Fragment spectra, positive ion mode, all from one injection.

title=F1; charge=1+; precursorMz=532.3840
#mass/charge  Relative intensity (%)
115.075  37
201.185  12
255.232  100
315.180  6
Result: Ion C28H54NO8+, likely [M+NH4]+ of C28H50O8; structure open. It comes off at 26.2 min.
Annotated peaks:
- m/z 315.180 C16H27O6+
- m/z 255.232 C16H31O2+
- m/z 201.185 C12H25O2+
- m/z 115.075 C6H11O2+

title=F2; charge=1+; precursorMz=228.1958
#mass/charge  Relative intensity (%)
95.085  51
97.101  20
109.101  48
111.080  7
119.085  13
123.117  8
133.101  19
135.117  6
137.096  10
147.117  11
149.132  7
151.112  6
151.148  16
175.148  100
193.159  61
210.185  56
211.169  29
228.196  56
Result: The ion is C13H26NO2+. It comes off at 27.0 min.
Annotated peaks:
- m/z 228.196 C13H26NO2+ precursor
- m/z 211.169 C13H23O2+ loss of NH3
- m/z 210.185 C13H24NO+ loss of H2O
- m/z 193.159 C13H21O+ loss of H2O + NH3
- m/z 175.148 C13H19+ loss of 2 H2O + NH3
- m/z 151.148 C11H19+ loss of C2H7NO2
- m/z 151.112 C10H15O+ loss of C3H11NO
- m/z 149.132 C11H17+ loss of C2H9NO2
- m/z 147.117 C11H15+ loss of C2H11NO2
- m/z 135.117 C10H15+ loss of C3H11NO2
- m/z 133.101 C10H13+ loss of C3H13NO2
- m/z 123.117 C9H15+
- m/z 119.085 C9H11+
- m/z 111.080 C7H11O+
- m/z 109.101 C8H13+
- m/z 97.101 C7H13+
- m/z 95.085 C7H11+

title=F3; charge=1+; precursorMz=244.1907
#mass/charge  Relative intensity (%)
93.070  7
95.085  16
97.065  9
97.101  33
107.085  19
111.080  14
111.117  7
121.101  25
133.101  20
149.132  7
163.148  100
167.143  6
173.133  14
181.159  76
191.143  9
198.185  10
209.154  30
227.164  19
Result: The ion is C13H26NO3+. It comes off at 27.1 min.
Annotated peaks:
- m/z 227.164 C13H23O3+ loss of NH3
- m/z 209.154 C13H21O2+ loss of H2O + NH3
- m/z 198.185 C12H24NO+ loss of CH2O2
- m/z 191.143 C13H19O+ loss of 2 H2O + NH3
- m/z 181.159 C12H21O+ loss of CH5NO2
- m/z 173.133 C13H17+ loss of H9NO3
- m/z 167.143 C11H19O+ loss of C2H7NO2
- m/z 163.148 C12H19+ loss of CH7NO3
- m/z 149.132 C11H17+ loss of C2H9NO3
- m/z 133.101 C10H13+
- m/z 121.101 C9H13+
- m/z 111.117 C8H15+
- m/z 111.080 C7H11O+
- m/z 107.085 C8H11+
- m/z 97.101 C7H13+
- m/z 97.065 C6H9O+
- m/z 95.085 C7H11+
- m/z 93.070 C7H9+

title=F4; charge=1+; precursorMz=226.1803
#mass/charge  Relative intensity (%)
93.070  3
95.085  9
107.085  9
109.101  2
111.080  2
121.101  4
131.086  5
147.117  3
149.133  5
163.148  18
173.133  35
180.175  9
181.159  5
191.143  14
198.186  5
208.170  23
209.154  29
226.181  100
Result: The ion is C13H24NO2+. It comes off at 27.1 min.
Annotated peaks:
- m/z 226.181 C13H24NO2+ precursor
- m/z 209.154 C13H21O2+ loss of NH3
- m/z 208.170 C13H22NO+ loss of H2O
- m/z 198.186 C12H24NO+ loss of CO
- m/z 191.143 C13H19O+ loss of H2O + NH3
- m/z 181.159 C12H21O+ loss of CH3NO
- m/z 180.175 C12H22N+ loss of CH2O2
- m/z 173.133 C13H17+ loss of 2 H2O + NH3
- m/z 163.148 C12H19+ loss of CH5NO2
- m/z 149.133 C11H17+ loss of C2H7NO2
- m/z 147.117 C11H15+ loss of C2H9NO2
- m/z 131.086 C10H11+ loss of C3H13NO2
- m/z 121.101 C9H13+
- m/z 111.080 C7H11O+
- m/z 109.101 C8H13+
- m/z 107.085 C8H11+
- m/z 95.085 C7H11+
- m/z 93.070 C7H9+

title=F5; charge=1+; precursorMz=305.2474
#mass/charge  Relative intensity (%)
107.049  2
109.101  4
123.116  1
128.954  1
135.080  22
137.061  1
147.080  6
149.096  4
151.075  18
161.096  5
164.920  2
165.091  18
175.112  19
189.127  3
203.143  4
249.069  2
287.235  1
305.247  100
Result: The ion is C20H33O2+. It comes off at 27.3 min.
Annotated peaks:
- m/z 305.247 C20H33O2+ precursor
- m/z 203.143 C14H19O+
- m/z 189.127 C13H17O+
- m/z 175.112 C12H15O+
- m/z 165.091 C10H13O2+
- m/z 161.096 C11H13O+
- m/z 151.075 C9H11O2+
- m/z 149.096 C10H13O+
- m/z 147.080 C10H11O+
- m/z 135.080 C9H11O+
- m/z 123.116 C9H15+
- m/z 109.101 C8H13+
- m/z 107.049 C7H7O+

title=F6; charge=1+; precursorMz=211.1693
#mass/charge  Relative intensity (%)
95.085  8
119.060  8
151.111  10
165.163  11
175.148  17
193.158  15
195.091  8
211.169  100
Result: The ion is C13H23O2+. It comes off at 27.4 min.
Annotated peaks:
- m/z 211.169 C13H23O2+ precursor
- m/z 193.158 C13H21O+ loss of H2O
- m/z 175.148 C13H19+ loss of 2 H2O
- m/z 165.163 C12H21+ loss of CH2O2
- m/z 151.111 C10H15O+ loss of C3H8O
- m/z 95.085 C7H11+
Structure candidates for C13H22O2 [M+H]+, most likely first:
- 12-ethenyl-oxacyclododecan-2-one, C=CC1CCCCCCCCCC(=O)O1: 0.12
- 3,7,7,9-tetramethyl-1-oxaspiro[4.5]decan-2-one, CC1CC(C)(C)CC2(C1)CC(C)C(=O)O2: 0.05
- 4-methyl-7-propan-2-yl-3-prop-2-enyloxepan-2-one, C=CCC1C(=O)OC(C(C)C)CCC1C: 0.04
- other: 0.79

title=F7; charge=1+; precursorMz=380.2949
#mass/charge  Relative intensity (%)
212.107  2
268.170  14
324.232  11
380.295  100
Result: Ion C26H38NO+, likely [M+H]+ of C26H37NO; structure open. It comes off at 27.7 min.
Annotated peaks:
- m/z 380.295 C26H38NO+ precursor
- m/z 324.232 C22H30NO+ loss of C4H8
- m/z 268.170 C18H22NO+
- m/z 212.107 C14H14NO+
Structure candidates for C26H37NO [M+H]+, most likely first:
- 2-phenyl-N-(2,4,6-tritert-butylphenyl)acetamide, CC(C)(C)c1cc(C(C)(C)C)c(NC(=O)Cc2ccccc2)c(C(C)(C)C)c1: 0.22
- Cc1ccc(C(=O)Nc2c(C(C)(C)C)cc(C(C)(C)C)cc2C(C)(C)C)cc1 (in silico): 0.04
- other: 0.74

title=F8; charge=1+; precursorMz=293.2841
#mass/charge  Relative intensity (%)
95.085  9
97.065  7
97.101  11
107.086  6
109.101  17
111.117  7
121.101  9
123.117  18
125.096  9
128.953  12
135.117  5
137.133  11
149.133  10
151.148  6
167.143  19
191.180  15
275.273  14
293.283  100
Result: The ion is C20H37O+. It comes off at 28.0 min.
Annotated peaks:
- m/z 293.283 C20H37O+ precursor
- m/z 275.273 C20H35+ loss of H2O
- m/z 191.180 C14H23+
- m/z 167.143 C11H19O+
- m/z 151.148 C11H19+
- m/z 149.133 C11H17+
- m/z 137.133 C10H17+
- m/z 135.117 C10H15+
- m/z 125.096 C8H13O+
- m/z 123.117 C9H15+
- m/z 121.101 C9H13+
- m/z 111.117 C8H15+
- m/z 109.101 C8H13+
- m/z 107.086 C8H11+
- m/z 97.101 C7H13+
- m/z 97.065 C6H9O+
- m/z 95.085 C7H11+

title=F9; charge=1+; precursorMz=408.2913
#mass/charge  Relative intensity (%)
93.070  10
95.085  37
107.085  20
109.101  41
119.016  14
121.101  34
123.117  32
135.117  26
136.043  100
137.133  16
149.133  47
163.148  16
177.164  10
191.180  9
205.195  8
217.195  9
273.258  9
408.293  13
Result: Ion C24H42NO2S+, likely [M+H]+ of C24H41NO2S; structure open. Class: Prenol lipids. It comes off at 28.7 min.
Annotated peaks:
- m/z 408.293 C24H42NO2S+ precursor
- m/z 273.258 C20H33+
- m/z 217.195 C16H25+
- m/z 205.195 C15H25+
- m/z 191.180 C14H23+
- m/z 177.164 C13H21+
- m/z 163.148 C12H19+
- m/z 149.133 C11H17+
- m/z 137.133 C10H17+
- m/z 136.043 C4H10NO2S+
- m/z 135.117 C10H15+
- m/z 123.117 C9H15+
- m/z 121.101 C9H13+
- m/z 119.016 C4H7O2S+
- m/z 109.101 C8H13+
- m/z 107.085 C8H11+
- m/z 95.085 C7H11+
- m/z 93.070 C7H9+
Structure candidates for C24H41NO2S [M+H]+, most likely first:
- COC(=O)C(N)CSCC=C(C)CCC=C(C)CCC=C(C)CCC=C(C)C: 0.29
- COC(=O)C(CS)NCC=C(C)CCC=C(C)CCC=C(C)CCC=C(C)C: 0.05
- COC(=O)C(N)CSC(C=C(C)CCC=C(C)C)CC=C(C)CCC=C(C)C: 0.03
- other: 0.63

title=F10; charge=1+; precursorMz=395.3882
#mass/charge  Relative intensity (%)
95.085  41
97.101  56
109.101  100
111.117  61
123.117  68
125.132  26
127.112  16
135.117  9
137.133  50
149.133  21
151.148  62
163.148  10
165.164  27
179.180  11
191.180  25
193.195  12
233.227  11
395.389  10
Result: Ion C26H51O2+, likely [M+H]+ of C26H50O2; structure open. It comes off at 30.2 min.
Annotated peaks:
- m/z 395.389 C26H51O2+ precursor
- m/z 193.195 C14H25+
- m/z 191.180 C14H23+
- m/z 179.180 C13H23+
- m/z 165.164 C12H21+
- m/z 163.148 C12H19+
- m/z 151.148 C11H19+
- m/z 149.133 C11H17+
- m/z 137.133 C10H17+
- m/z 135.117 C10H15+
- m/z 127.112 C8H15O+
- m/z 125.132 C9H17+
- m/z 123.117 C9H15+
- m/z 111.117 C8H15+
- m/z 109.101 C8H13+
- m/z 97.101 C7H13+
- m/z 95.085 C7H11+

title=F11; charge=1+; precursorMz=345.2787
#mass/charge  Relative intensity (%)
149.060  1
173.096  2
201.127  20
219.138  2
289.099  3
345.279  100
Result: The ion is C23H37O2+. It comes off at 30.7 min.
Annotated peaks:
- m/z 345.279 C23H37O2+ precursor
- m/z 219.138 C14H19O2+
- m/z 201.127 C14H17O+
- m/z 173.096 C12H13O+
- m/z 149.060 C9H9O2+

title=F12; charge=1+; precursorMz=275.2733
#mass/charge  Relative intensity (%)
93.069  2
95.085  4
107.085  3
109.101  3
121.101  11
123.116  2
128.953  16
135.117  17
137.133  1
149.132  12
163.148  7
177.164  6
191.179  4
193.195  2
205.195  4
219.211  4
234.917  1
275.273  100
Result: The ion is C20H35+. It comes off at 31.3 min.
Annotated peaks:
- m/z 275.273 C20H35+ precursor
- m/z 219.211 C16H27+ loss of C4H8
- m/z 205.195 C15H25+ loss of C5H10
- m/z 193.195 C14H25+ loss of C6H10
- m/z 191.179 C14H23+ loss of C6H12
- m/z 177.164 C13H21+ loss of C7H14
- m/z 163.148 C12H19+
- m/z 149.132 C11H17+
- m/z 137.133 C10H17+
- m/z 135.117 C10H15+
- m/z 123.116 C9H15+
- m/z 121.101 C9H13+
- m/z 109.101 C8H13+
- m/z 107.085 C8H11+
- m/z 95.085 C7H11+
- m/z 93.069 C7H9+

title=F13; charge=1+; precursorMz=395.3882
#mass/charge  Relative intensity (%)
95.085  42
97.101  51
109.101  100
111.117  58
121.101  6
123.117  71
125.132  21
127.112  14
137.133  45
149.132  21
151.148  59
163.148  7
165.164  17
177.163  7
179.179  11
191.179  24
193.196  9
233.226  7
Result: Ion C26H51O2+, likely [M+H]+ of C26H50O2; structure open. It comes off at 31.3 min.
Annotated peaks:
- m/z 193.196 C14H25+
- m/z 191.179 C14H23+
- m/z 179.179 C13H23+
- m/z 177.163 C13H21+
- m/z 165.164 C12H21+
- m/z 163.148 C12H19+
- m/z 151.148 C11H19+
- m/z 149.132 C11H17+
- m/z 137.133 C10H17+
- m/z 127.112 C8H15O+
- m/z 125.132 C9H17+
- m/z 123.117 C9H15+
- m/z 121.101 C9H13+
- m/z 111.117 C8H15+
- m/z 109.101 C8H13+
- m/z 97.101 C7H13+
- m/z 95.085 C7H11+

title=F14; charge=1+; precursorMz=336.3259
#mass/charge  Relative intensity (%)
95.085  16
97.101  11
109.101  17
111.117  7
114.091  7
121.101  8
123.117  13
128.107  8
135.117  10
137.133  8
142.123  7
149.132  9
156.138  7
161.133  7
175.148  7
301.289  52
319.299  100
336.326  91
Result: The ion is C22H42NO+. It comes off at 32.8 min.
Annotated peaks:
- m/z 336.326 C22H42NO+ precursor
- m/z 319.299 C22H39O+ loss of NH3
- m/z 301.289 C22H37+ loss of H2O + NH3
- m/z 175.148 C13H19+
- m/z 161.133 C12H17+
- m/z 156.138 C9H18NO+
- m/z 149.132 C11H17+
- m/z 142.123 C8H16NO+
- m/z 137.133 C10H17+
- m/z 135.117 C10H15+
- m/z 128.107 C7H14NO+
- m/z 123.117 C9H15+
- m/z 121.101 C9H13+
- m/z 114.091 C6H12NO+
- m/z 111.117 C8H15+
- m/z 109.101 C8H13+
- m/z 97.101 C7H13+
- m/z 95.085 C7H11+

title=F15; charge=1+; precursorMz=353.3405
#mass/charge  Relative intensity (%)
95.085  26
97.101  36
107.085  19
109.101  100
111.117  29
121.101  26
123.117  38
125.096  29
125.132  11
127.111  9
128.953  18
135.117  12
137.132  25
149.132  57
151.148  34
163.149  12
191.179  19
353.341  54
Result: Ion C23H45O2+, likely [M+H]+ of C23H44O2; structure open. It comes off at 34.0 min.
Annotated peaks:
- m/z 353.341 C23H45O2+ precursor
- m/z 191.179 C14H23+
- m/z 163.149 C12H19+
- m/z 151.148 C11H19+
- m/z 149.132 C11H17+
- m/z 137.132 C10H17+
- m/z 135.117 C10H15+
- m/z 127.111 C8H15O+
- m/z 125.132 C9H17+
- m/z 125.096 C8H13O+
- m/z 123.117 C9H15+
- m/z 121.101 C9H13+
- m/z 111.117 C8H15+
- m/z 109.101 C8H13+
- m/z 107.085 C8H11+
- m/z 97.101 C7H13+
- m/z 95.085 C7H11+

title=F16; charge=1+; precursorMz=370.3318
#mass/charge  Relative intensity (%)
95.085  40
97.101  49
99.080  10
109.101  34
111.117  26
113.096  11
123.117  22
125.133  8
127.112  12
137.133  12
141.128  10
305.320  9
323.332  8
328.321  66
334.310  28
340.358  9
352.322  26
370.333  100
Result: Ion C22H44NO3+, likely [M+H]+ of C22H43NO3; structure open. It comes off at 34.3 min.
Annotated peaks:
- m/z 370.333 C22H44NO3+ precursor
- m/z 352.322 C22H42NO2+ loss of H2O
- m/z 334.310 C22H40NO+ loss of 2 H2O
- m/z 328.321 C20H42NO2+ loss of C2H2O
- m/z 141.128 C9H17O+
- m/z 137.133 C10H17+
- m/z 127.112 C8H15O+
- m/z 125.133 C9H17+
- m/z 123.117 C9H15+
- m/z 113.096 C7H13O+
- m/z 111.117 C8H15+
- m/z 109.101 C8H13+
- m/z 99.080 C6H11O+
- m/z 97.101 C7H13+
- m/z 95.085 C7H11+

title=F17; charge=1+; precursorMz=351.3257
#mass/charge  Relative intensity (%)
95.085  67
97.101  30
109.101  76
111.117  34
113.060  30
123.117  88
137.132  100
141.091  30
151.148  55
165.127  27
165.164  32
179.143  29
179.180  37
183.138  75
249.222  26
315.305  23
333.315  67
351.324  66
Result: The ion is C23H43O2+. It comes off at 34.9 min.
Annotated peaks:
- m/z 351.324 C23H43O2+ precursor
- m/z 333.315 C23H41O+ loss of H2O
- m/z 315.305 C23H39+ loss of 2 H2O
- m/z 249.222 C17H29O+
- m/z 183.138 C11H19O2+
- m/z 179.180 C13H23+
- m/z 179.143 C12H19O+
- m/z 165.164 C12H21+
- m/z 165.127 C11H17O+
- m/z 151.148 C11H19+
- m/z 141.091 C8H13O2+
- m/z 137.132 C10H17+
- m/z 123.117 C9H15+
- m/z 113.060 C6H9O2+
- m/z 111.117 C8H15+
- m/z 109.101 C8H13+
- m/z 97.101 C7H13+
- m/z 95.085 C7H11+

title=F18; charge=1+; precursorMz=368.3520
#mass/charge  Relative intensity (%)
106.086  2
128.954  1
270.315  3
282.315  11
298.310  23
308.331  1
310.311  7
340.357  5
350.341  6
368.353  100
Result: The ion is C23H46NO2+. It comes off at 34.9 min.
Annotated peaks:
- m/z 368.353 C23H46NO2+ precursor
- m/z 350.341 C23H44NO+ loss of H2O
- m/z 340.357 C22H46NO+ loss of CO
- m/z 310.311 C20H40NO+ loss of C3H6O
- m/z 308.331 C21H42N+ loss of C2H4O2
- m/z 298.310 C19H40NO+ loss of C4H6O
- m/z 282.315 C19H40N+ loss of C4H6O2
- m/z 270.315 C18H40N+ loss of C5H6O2
- m/z 106.086 C4H12NO2+

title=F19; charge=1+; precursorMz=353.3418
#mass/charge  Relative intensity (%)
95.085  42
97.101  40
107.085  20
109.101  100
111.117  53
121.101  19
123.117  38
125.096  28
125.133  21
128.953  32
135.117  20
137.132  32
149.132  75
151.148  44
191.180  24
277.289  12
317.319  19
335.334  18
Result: Ion C23H45O2+, likely [M+H]+ of C23H44O2; structure open. It comes off at 35.0 min.
Annotated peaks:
- m/z 317.319 C23H41+ loss of 2 H2O
- m/z 277.289 C20H37+ loss of C3H8O2
- m/z 191.180 C14H23+
- m/z 151.148 C11H19+
- m/z 149.132 C11H17+
- m/z 137.132 C10H17+
- m/z 135.117 C10H15+
- m/z 125.133 C9H17+
- m/z 125.096 C8H13O+
- m/z 123.117 C9H15+
- m/z 121.101 C9H13+
- m/z 111.117 C8H15+
- m/z 109.101 C8H13+
- m/z 107.085 C8H11+
- m/z 97.101 C7H13+
- m/z 95.085 C7H11+

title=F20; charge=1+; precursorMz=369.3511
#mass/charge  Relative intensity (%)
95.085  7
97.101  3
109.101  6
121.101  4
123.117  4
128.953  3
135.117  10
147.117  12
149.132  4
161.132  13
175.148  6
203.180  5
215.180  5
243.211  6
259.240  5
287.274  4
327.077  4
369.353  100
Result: The ion is C27H45+. It comes off at 36.0 min.
Annotated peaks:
- m/z 369.353 C27H45+ precursor
- m/z 287.274 C21H35+ loss of C6H10
- m/z 243.211 C18H27+
- m/z 215.180 C16H23+
- m/z 203.180 C15H23+
- m/z 175.148 C13H19+
- m/z 161.132 C12H17+
- m/z 149.132 C11H17+
- m/z 147.117 C11H15+
- m/z 135.117 C10H15+
- m/z 123.117 C9H15+
- m/z 121.101 C9H13+
- m/z 109.101 C8H13+
- m/z 97.101 C7H13+
- m/z 95.085 C7H11+

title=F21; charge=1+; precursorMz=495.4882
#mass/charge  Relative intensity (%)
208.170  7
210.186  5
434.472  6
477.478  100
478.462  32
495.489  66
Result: Ion C31H63N2O2+, likely [M+H]+ of C31H62N2O2; structure open. It comes off at 36.1 min.
Annotated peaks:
- m/z 495.489 C31H63N2O2+ precursor
- m/z 478.462 C31H60NO2+ loss of NH3
- m/z 477.478 C31H61N2O+ loss of H2O
- m/z 434.472 C30H60N+ loss of CH3NO2
- m/z 210.186 C13H24NO+
- m/z 208.170 C13H22NO+

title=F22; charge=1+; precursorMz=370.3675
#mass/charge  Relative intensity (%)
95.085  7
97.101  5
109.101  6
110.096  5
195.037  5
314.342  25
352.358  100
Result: Ion C23H48NO2+, likely [M+H]+ of C23H47NO2; structure open. It comes off at 37.0 min.
Annotated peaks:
- m/z 352.358 C23H46NO+ loss of H2O
- m/z 314.342 C20H44NO+ loss of C3H4O
- m/z 110.096 C7H12N+
- m/z 109.101 C8H13+
- m/z 97.101 C7H13+
- m/z 95.085 C7H11+

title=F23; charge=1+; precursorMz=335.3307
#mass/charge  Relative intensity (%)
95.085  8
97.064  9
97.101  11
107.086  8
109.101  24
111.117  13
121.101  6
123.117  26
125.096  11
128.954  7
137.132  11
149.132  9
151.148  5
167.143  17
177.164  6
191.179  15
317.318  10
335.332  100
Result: The ion is C23H43O+. It comes off at 37.3 min.
Annotated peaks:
- m/z 335.332 C23H43O+ precursor
- m/z 191.179 C14H23+
- m/z 177.164 C13H21+
- m/z 167.143 C11H19O+
- m/z 151.148 C11H19+
- m/z 149.132 C11H17+
- m/z 137.132 C10H17+
- m/z 125.096 C8H13O+
- m/z 123.117 C9H15+
- m/z 121.101 C9H13+
- m/z 111.117 C8H15+
- m/z 109.101 C8H13+
- m/z 107.086 C8H11+
- m/z 97.101 C7H13+
- m/z 97.064 C6H9O+
- m/z 95.085 C7H11+

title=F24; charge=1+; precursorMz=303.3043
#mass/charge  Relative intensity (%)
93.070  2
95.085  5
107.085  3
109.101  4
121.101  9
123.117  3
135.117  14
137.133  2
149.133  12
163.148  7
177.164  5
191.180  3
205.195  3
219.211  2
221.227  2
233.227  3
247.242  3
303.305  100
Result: The ion is C22H39+. It comes off at 38.8 min.
Annotated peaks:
- m/z 303.305 C22H39+ precursor
- m/z 247.242 C18H31+ loss of C4H8
- m/z 233.227 C17H29+ loss of C5H10
- m/z 221.227 C16H29+ loss of C6H10
- m/z 219.211 C16H27+ loss of C6H12
- m/z 205.195 C15H25+ loss of C7H14
- m/z 191.180 C14H23+
- m/z 177.164 C13H21+
- m/z 163.148 C12H19+
- m/z 149.133 C11H17+
- m/z 137.133 C10H17+
- m/z 135.117 C10H15+
- m/z 123.117 C9H15+
- m/z 121.101 C9H13+
- m/z 109.101 C8H13+
- m/z 107.085 C8H11+
- m/z 95.085 C7H11+
- m/z 93.070 C7H9+

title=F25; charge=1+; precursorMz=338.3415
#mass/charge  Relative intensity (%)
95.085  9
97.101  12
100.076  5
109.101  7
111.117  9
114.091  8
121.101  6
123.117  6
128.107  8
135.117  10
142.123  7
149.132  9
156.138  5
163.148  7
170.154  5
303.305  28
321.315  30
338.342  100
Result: [M+H]+ of FA 22:1 amide, C22H43NO; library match, given at the level the spectrum supports. The chain is known only by its carbons and double bonds. It comes off at 40.7 min.
Annotated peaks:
- m/z 338.342 C22H44NO+ precursor
- m/z 321.315 C22H41O+ loss of NH3
- m/z 303.305 C22H39+ loss of H2O + NH3
- m/z 170.154 C10H20NO+
- m/z 163.148 C12H19+
- m/z 156.138 C9H18NO+
- m/z 149.132 C11H17+
- m/z 142.123 C8H16NO+
- m/z 135.117 C10H15+
- m/z 128.107 C7H14NO+
- m/z 123.117 C9H15+
- m/z 121.101 C9H13+
- m/z 114.091 C6H12NO+
- m/z 111.117 C8H15+
- m/z 109.101 C8H13+
- m/z 97.101 C7H13+

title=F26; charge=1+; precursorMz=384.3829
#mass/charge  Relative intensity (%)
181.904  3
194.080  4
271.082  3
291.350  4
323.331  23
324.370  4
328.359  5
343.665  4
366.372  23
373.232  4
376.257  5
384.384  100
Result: The ion is C24H50NO2+. It comes off at 40.7 min.
Annotated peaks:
- m/z 384.384 C24H50NO2+ precursor
- m/z 366.372 C24H48NO+ loss of H2O
- m/z 323.331 C22H43O+ loss of C2H7NO
Structure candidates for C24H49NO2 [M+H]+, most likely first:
- NAE 22:0, CCCCCCCCCCCCCCCCCCCCCC(=O)NCCO: 0.27
- 8-(hexadecylamino)octanoic acid, CCCCCCCCCCCCCCCCNCCCCCCCC(=O)O: 0.05
- other: 0.68

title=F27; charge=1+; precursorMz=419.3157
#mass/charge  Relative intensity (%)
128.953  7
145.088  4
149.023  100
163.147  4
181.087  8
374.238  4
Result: Ion C26H43O4+, likely [M+H]+ of C26H42O4; structure open. It comes off at 41.3 min.
Annotated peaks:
- m/z 181.087 C10H13O3+
- m/z 163.147 C12H19+
- m/z 149.023 C8H5O3+
Structure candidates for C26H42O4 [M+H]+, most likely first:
- Diisononyl phthalate, CC(C)CCCCCCOC(=O)c1ccccc1C(=O)OCCCCCCC(C)C: 0.30
- Octyl decyl phthalate, CCCCCCCCCCOC(=O)c1ccccc1C(=O)OCCCCCCCC: 0.05
- 2-O-(5-methylhexyl) 1-O-undecyl benzene-1,2-dicarboxylate, CCCCCCCCCCCOC(=O)c1ccccc1C(=O)OCCCCC(C)C: 0.04
- Dinonyl phthalate, CCCCCCCCCOC(=O)c1ccccc1C(=O)OCCCCCCCCC: 0.04
- 1-O-dodecyl 2-O-(4-methylpentyl) benzene-1,2-dicarboxylate, CCCCCCCCCCCCOC(=O)c1ccccc1C(=O)OCCCC(C)C: 0.03
- other: 0.54

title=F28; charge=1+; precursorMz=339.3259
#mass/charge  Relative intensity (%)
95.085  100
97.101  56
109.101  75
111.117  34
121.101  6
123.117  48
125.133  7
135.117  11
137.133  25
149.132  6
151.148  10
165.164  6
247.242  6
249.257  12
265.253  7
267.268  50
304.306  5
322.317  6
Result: Ion C22H43O2+, likely [M+H]+ of C22H42O2; structure open. It comes off at 41.7 min.
Annotated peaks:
- m/z 267.268 C18H35O+ loss of C4H8O
- m/z 265.253 C18H33O+ loss of C4H10O
- m/z 249.257 C18H33+ loss of C4H10O2
- m/z 165.164 C12H21+
- m/z 151.148 C11H19+
- m/z 149.132 C11H17+
- m/z 137.133 C10H17+
- m/z 135.117 C10H15+
- m/z 125.133 C9H17+
- m/z 123.117 C9H15+
- m/z 121.101 C9H13+
- m/z 111.117 C8H15+
- m/z 109.101 C8H13+
- m/z 97.101 C7H13+
- m/z 95.085 C7H11+

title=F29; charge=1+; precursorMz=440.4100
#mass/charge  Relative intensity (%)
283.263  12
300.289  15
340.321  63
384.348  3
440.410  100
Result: Ion C27H54NO3+, likely [M+H]+ of C27H53NO3; structure open. It comes off at 45.0 min.
Annotated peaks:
- m/z 440.410 C27H54NO3+ precursor
- m/z 384.348 C23H46NO3+ loss of C4H8
- m/z 340.321 C21H42NO2+
- m/z 300.289 C18H38NO2+
- m/z 283.263 C18H35O2+
Structure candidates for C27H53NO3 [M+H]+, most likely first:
- CCCCCCCCCCCCCCCC(=O)OCCN1C(C)(C)CC(O)CC1(C)C (in silico): 0.20
- other: 0.80

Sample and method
Source: Homo sapiens
MS platform: LTQ Orbitrap Velos
Preparation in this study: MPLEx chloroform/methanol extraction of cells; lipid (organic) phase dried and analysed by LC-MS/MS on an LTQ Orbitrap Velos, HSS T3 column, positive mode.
Time: 36 h
Material: primary lung fibroblasts
Treatment: mock infection (no virus)
Method: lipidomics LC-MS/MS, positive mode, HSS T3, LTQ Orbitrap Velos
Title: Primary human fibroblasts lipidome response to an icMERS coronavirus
